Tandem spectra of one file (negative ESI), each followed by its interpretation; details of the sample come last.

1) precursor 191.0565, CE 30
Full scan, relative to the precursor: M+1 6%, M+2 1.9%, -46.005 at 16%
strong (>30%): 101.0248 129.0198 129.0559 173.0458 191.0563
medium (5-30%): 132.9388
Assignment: The ion is C7H11O6-. Retention time: 1 s.
Assigned peaks: 191.0563: C7H11O6- precursor | 173.0458: C7H9O5- (loss of H2O) | 129.0559: C6H9O3- (loss of CH2O3) | 129.0198: C5H5O4- (loss of C2H6O2) | 101.0248: C4H5O3- (loss of C3H6O3)

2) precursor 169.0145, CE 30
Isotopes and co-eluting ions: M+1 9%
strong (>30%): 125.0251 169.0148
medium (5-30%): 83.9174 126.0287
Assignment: Likely formula C7H6O5 ([M-H]-, ion C7H5O5-). Retention time: 3 s.
Candidates for C7H6O5 [M-H]-, with the chance of each: 3,4-dihydroxy-5-oxocyclohexa-1,3-diene-1-carboxylic acid, O=C(O)C1=CC(O)=C(O)C(=O)C1 0.21 | 2,5-dihydroxy-3-oxocyclohexa-1,5-diene-1-carboxylic acid, O=C(O)C1=C(O)C(=O)CC(O)=C1 0.05 | Phloroglucinol carboxylic acid, O=C(O)c1c(O)cc(O)cc1O 0.05 | something else 0.69
Assigned peaks: 169.0148: C7H5O5- precursor | 125.0251: C6H5O3- (loss of CO2)

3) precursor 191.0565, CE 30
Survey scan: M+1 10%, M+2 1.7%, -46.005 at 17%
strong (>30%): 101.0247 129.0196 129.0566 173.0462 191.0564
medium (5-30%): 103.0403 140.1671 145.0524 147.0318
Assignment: The ion is C7H11O6-. Retention time: 6 s.
Assigned peaks: 191.0564: C7H11O6- precursor | 173.0462: C7H9O5- (loss of H2O) | 129.0566: C6H9O3- (loss of CH2O3) | 129.0196: C5H5O4- (loss of C2H6O2) | 103.0403: C4H7O3- (loss of C3H4O3) | 101.0247: C4H5O3- (loss of C3H6O3)

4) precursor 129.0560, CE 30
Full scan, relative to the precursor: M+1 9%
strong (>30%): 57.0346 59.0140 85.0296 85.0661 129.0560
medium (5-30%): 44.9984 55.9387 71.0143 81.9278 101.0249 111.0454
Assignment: The ion is C6H9O3-. Retention time: 6 s.
Assigned peaks: 129.0560: C6H9O3- precursor | 111.0454: C6H7O2- (loss of H2O) | 101.0249: C4H5O3- (loss of C2H4) | 85.0661: C5H9O- (loss of CO2) | 85.0296: C4H5O2- (loss of C2H4O) | 71.0143: C3H3O2- (loss of C3H6O) | 59.0140: C2H3O2- (loss of C4H6O) | 57.0346: C3H5O- (loss of C3H4O2) | 44.9984: CHO2- (loss of C5H8O)

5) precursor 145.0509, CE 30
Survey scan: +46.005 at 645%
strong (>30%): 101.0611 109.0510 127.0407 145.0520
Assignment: The ion is C6H9O4-. Retention time: 8 s.
Assigned peaks: 145.0520: C6H9O4- precursor | 127.0407: C6H7O3- (loss of H2O) | 101.0611: C5H9O2- (loss of CO2)

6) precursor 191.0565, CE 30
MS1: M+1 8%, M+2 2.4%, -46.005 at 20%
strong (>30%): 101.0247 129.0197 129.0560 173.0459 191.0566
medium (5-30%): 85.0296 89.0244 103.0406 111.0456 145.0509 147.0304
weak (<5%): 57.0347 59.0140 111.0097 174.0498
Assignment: The ion is C7H11O6-. Retention time: 10 s.
Assigned peaks: 191.0566: C7H11O6- precursor | 173.0459: C7H9O5- (loss of H2O) | 147.0304: C5H7O5- (loss of C2H4O) | 145.0509: C6H9O4- (loss of CH2O2) | 129.0560: C6H9O3- (loss of CH2O3) | 129.0197: C5H5O4- (loss of C2H6O2) | 111.0456: C6H7O2- (loss of CH4O4) | 103.0406: C4H7O3- (loss of C3H4O3) | 101.0247: C4H5O3- (loss of C3H6O3) | 89.0244: C3H5O3- | 85.0296: C4H5O2- | 59.0140: C2H3O2-

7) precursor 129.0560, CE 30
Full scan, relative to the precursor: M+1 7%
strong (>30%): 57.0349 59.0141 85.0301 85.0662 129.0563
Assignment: The ion is C6H9O3-. Retention time: 11 s.
Assigned peaks: 129.0563: C6H9O3- precursor | 85.0662: C5H9O- (loss of CO2) | 85.0301: C4H5O2- (loss of C2H4O) | 59.0141: C2H3O2- (loss of C4H6O) | 57.0349: C3H5O- (loss of C3H4O2)

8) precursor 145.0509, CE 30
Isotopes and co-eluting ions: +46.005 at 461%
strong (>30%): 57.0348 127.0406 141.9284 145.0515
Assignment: The ion is C6H9O4-. Retention time: 12 s.
Assigned peaks: 145.0515: C6H9O4- precursor | 127.0406: C6H7O3- (loss of H2O) | 57.0348: C3H5O- (loss of C3H4O3)

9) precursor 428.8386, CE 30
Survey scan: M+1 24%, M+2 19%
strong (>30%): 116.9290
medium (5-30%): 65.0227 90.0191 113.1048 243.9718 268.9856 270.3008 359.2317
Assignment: Not annotated. Retention time: 13 s.

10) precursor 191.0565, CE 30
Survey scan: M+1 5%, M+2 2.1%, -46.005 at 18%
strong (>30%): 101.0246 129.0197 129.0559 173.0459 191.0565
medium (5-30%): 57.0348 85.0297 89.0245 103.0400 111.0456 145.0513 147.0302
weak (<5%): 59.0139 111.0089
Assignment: The ion is C7H11O6-. Retention time: 14 s.
Assigned peaks: 191.0565: C7H11O6- precursor | 173.0459: C7H9O5- (loss of H2O) | 147.0302: C5H7O5- (loss of C2H4O) | 145.0513: C6H9O4- (loss of CH2O2) | 129.0559: C6H9O3- (loss of CH2O3) | 129.0197: C5H5O4- (loss of C2H6O2) | 111.0456: C6H7O2- (loss of CH4O4) | 103.0400: C4H7O3- (loss of C3H4O3) | 101.0246: C4H5O3- (loss of C3H6O3) | 89.0245: C3H5O3- | 85.0297: C4H5O2- | 57.0348: C3H5O-

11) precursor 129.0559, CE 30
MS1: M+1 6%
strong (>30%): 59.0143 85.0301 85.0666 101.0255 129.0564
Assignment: The ion is C6H9O3-. Retention time: 15 s.
Assigned peaks: 129.0564: C6H9O3- precursor | 101.0255: C4H5O3- (loss of C2H4) | 85.0666: C5H9O- (loss of CO2) | 85.0301: C4H5O2- (loss of C2H4O) | 59.0143: C2H3O2- (loss of C4H6O)

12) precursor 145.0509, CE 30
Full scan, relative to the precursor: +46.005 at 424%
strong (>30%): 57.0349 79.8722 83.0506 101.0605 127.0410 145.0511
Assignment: The ion is C6H9O4-. Retention time: 17 s.
Assigned peaks: 145.0511: C6H9O4- precursor | 127.0410: C6H7O3- (loss of H2O) | 101.0605: C5H9O2- (loss of CO2) | 83.0506: C5H7O- (loss of CH2O3) | 57.0349: C3H5O- (loss of C3H4O3)

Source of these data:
Organism: Thermus thermophilus
Instrument: Thermo Orbitrap Exploris 120
Study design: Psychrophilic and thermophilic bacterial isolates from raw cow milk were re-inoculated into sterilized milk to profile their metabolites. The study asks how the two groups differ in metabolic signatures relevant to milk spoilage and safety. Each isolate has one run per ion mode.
Preparation in this study: Milk culture extracted with methanol and methyl tert-butyl ether, filtered 0.22 um; reversed-phase UHPLC (HSS T3) on Orbitrap, full scan m/z 70-1050, positive and negative ESI; Compound Discoverer.
Group: thermophile
Treatment: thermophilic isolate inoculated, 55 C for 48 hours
Method: negative ion mode
Material: sterilized milk culture
Strain: isolate AR1
Title: Community structure and metabolite profiles of psychrophiles and thermophiles in bovine raw milk from arid inland areas
Repository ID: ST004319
